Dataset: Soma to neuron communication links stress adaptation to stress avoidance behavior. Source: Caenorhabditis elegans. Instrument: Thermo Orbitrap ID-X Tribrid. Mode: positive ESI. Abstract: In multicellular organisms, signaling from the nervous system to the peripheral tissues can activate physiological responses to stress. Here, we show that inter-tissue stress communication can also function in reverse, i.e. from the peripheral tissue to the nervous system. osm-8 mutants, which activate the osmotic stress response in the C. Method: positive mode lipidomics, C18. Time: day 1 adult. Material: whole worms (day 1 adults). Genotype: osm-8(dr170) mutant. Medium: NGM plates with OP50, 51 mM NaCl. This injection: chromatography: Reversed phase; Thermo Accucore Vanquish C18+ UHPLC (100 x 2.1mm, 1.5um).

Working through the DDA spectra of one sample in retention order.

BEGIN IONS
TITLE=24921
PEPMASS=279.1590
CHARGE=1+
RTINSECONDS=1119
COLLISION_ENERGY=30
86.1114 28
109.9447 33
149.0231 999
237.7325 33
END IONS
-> Composition C16H23O4+; not identified further. Likely class: Benzene and substituted derivatives. (p = 0.95).
Chance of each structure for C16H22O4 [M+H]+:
- Diisobutyl phthalate, CC(C)COC(=O)c1ccccc1C(=O)OCC(C)C: 0.26
- Dibutyl phthalate, CCCCOC(=O)c1ccccc1C(=O)OCCCC: 0.06
- Octyl hydrogen phthalate, CCCCCCCCOC(=O)c1ccccc1C(=O)O: 0.05
- not listed: 0.63
Peaks:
- 149.0231 C8H5O3+

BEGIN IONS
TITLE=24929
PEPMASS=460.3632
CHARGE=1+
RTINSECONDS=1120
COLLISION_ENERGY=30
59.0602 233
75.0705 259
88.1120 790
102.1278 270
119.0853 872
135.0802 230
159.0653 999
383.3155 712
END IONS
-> Composition C25H50NO6+; not identified further. (p = 0.96).
Peaks:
- 383.3155 C23H43O4+ (loss of C2H7NO2)
- 159.0653 C7H11O4+
- 135.0802 C9H11O+
- 119.0853 C9H11+

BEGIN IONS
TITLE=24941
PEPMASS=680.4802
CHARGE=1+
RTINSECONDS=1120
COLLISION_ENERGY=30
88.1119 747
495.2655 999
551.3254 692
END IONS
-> Composition C42H67NO4P+; not identified further. This ion alone may not settle the call. (p = 0.91).
Peaks:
- 495.2655 C30H40O4P+

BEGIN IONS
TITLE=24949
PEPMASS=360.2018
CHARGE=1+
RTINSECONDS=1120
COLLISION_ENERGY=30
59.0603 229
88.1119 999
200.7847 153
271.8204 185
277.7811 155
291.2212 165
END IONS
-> Composition C17H30NO7+; not identified further. This ion alone may not settle the call. (p = 0.92).
Peaks:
- 88.1119 C5H14N+

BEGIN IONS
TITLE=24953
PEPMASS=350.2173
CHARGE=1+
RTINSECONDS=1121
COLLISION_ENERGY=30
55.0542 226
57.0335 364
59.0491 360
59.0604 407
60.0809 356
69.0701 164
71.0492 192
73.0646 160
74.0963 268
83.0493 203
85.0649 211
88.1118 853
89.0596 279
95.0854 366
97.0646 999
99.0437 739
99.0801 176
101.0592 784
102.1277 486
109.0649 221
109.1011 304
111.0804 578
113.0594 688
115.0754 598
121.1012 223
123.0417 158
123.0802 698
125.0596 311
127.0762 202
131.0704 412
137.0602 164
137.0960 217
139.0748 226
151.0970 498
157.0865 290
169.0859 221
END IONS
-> Composition C16H32NO7+; not identified further. (p = 1.00).
Peaks:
- 169.0859 C9H13O3+
- 157.0865 C8H13O3+
- 151.0970 C6H15O4+
- 139.0748 C8H11O2+
- 137.0960 C9H13O+
- 137.0602 C8H9O2+
- 131.0704 C6H11O3+
- 125.0596 C7H9O2+
- 123.0802 C8H11O+
- 121.1012 C9H13+
- 115.0754 C6H11O2+
- 113.0594 C6H9O2+
- 111.0804 C7H11O+
- 109.1011 C8H13+
- 109.0649 C7H9O+
- 101.0592 C5H9O2+
- 99.0801 C6H11O+
- 99.0437 C5H7O2+
- 97.0646 C6H9O+
- 95.0854 C7H11+
- 89.0596 C4H9O2+
- 85.0649 C5H9O+
- 83.0493 C5H7O+
- 73.0646 C4H9O+
- 71.0492 C4H7O+
- 69.0701 C5H9+
- 59.0491 C3H7O+
- 57.0335 C3H5O+
- 55.0542 C4H7+

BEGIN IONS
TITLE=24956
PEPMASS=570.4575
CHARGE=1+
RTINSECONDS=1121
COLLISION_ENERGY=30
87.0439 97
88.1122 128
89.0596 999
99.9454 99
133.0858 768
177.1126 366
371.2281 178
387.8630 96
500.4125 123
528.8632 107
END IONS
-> Likely formula C29H60O9 ([M+NH4]+, ion C29H64NO9+). Likely class: Organooxygen compounds. (p = 0.93).
Chance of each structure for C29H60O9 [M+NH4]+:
- CCCCCCCCCCCC(C)OCCOCCOCCOCCOCCOCCOCCOCCO: 0.26
- CCCCCCCCCCCCCOCCOCCOCCOCCOCCOCCOCCOCCO: 0.14
- CCCCCCCCCCC(CC)OCCOCCOCCOCCOCCOCCOCCOCCO (in silico): 0.04
- CCCCCCC(CCCCCC)OCCOCCOCCOCCOCCOCCOCCOCCO (in silico): 0.03
- not listed: 0.53
Peaks:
- 371.2281 C16H35O9+
- 177.1126 C8H17O4+
- 133.0858 C6H13O3+
- 89.0596 C4H9O2+
- 87.0439 C4H7O2+

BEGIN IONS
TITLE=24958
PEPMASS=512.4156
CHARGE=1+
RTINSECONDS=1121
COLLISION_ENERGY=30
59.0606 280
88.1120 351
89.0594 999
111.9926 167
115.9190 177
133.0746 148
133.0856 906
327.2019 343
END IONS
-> Composition C26H58NO8+; not identified further. Likely class: Organooxygen compounds. (p = 0.96).
Peaks:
- 133.0856 C6H13O3+
- 89.0594 C4H9O2+

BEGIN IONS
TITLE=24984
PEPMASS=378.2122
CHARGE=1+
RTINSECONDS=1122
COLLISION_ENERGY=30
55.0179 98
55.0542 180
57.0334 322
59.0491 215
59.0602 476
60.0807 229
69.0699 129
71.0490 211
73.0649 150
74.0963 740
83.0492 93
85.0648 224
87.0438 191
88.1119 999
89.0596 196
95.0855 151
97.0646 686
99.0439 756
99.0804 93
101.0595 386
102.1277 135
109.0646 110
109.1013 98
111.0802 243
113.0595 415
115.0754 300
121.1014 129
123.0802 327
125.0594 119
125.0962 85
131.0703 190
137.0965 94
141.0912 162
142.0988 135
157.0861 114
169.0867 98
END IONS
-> Composition C17H32NO8+; not identified further. (p = 0.96).
Peaks:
- 157.0861 C8H13O3+
- 141.0912 C8H13O2+
- 137.0965 C9H13O+
- 131.0703 C6H11O3+
- 125.0962 C8H13O+
- 125.0594 C7H9O2+
- 123.0802 C8H11O+
- 121.1014 C9H13+
- 115.0754 C6H11O2+
- 113.0595 C6H9O2+
- 111.0802 C7H11O+
- 109.1013 C8H13+
- 109.0646 C7H9O+
- 101.0595 C5H9O2+
- 99.0804 C6H11O+
- 99.0439 C5H7O2+
- 97.0646 C6H9O+
- 95.0855 C7H11+
- 89.0596 C4H9O2+
- 87.0438 C4H7O2+
- 85.0648 C5H9O+
- 83.0492 C5H7O+
- 73.0649 C4H9O+
- 71.0490 C4H7O+
- 69.0699 C5H9+
- 59.0491 C3H7O+
- 57.0334 C3H5O+
- 55.0542 C4H7+
- 55.0179 C3H3O+

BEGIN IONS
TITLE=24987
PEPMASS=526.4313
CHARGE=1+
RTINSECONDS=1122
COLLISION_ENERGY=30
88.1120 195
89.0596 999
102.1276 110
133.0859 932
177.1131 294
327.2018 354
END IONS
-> Likely formula C27H56O8 ([M+NH4]+, ion C27H60NO8+). Likely class: Organooxygen compounds. (p = 0.97).
Chance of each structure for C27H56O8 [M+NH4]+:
- CCCCCCCCCCCCCOCCOCCOCCOCCOCCOCCOCCO: 0.19
- CCCCCCCCCCCC(C)OCCOCCOCCOCCOCCOCCOCCO (in silico): 0.10
- not listed: 0.71
Peaks:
- 327.2018 C14H31O8+

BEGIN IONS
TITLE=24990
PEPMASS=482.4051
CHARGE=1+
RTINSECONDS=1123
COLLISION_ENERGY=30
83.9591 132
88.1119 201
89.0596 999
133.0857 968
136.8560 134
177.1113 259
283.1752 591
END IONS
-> Composition C25H56NO7+; not identified further. Likely class: Organooxygen compounds. (p = 0.98).
Peaks:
- 283.1752 C12H27O7+

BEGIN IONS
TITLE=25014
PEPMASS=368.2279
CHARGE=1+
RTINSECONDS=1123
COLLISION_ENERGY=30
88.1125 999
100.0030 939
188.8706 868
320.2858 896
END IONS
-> Composition C16H34NO8+; not identified further. This ion alone may not settle the call. (p = 0.93).
Peaks:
- 100.0030 C3H2NO3+
- 88.1125 C5H14N+

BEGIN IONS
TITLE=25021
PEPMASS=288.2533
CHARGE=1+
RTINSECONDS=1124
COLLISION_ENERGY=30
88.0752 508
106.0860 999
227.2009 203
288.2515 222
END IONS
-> [M+H]+ of C16H33NO3: Lauryl diethanolamide, CCCCCCCCCCCC(=O)N(CCO)CCO, or an isomer much like it. Likely class: Fatty Acyls. (p = 0.99).
Chance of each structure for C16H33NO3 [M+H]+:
- Lauryl diethanolamide, CCCCCCCCCCCC(=O)N(CCO)CCO: 0.16
- not listed: 0.84
Peaks:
- 288.2515 precursor
- 227.2009 C14H27O2+ (loss of C2H7NO)
- 106.0860 C4H12NO2+
- 88.0752 C4H10NO+
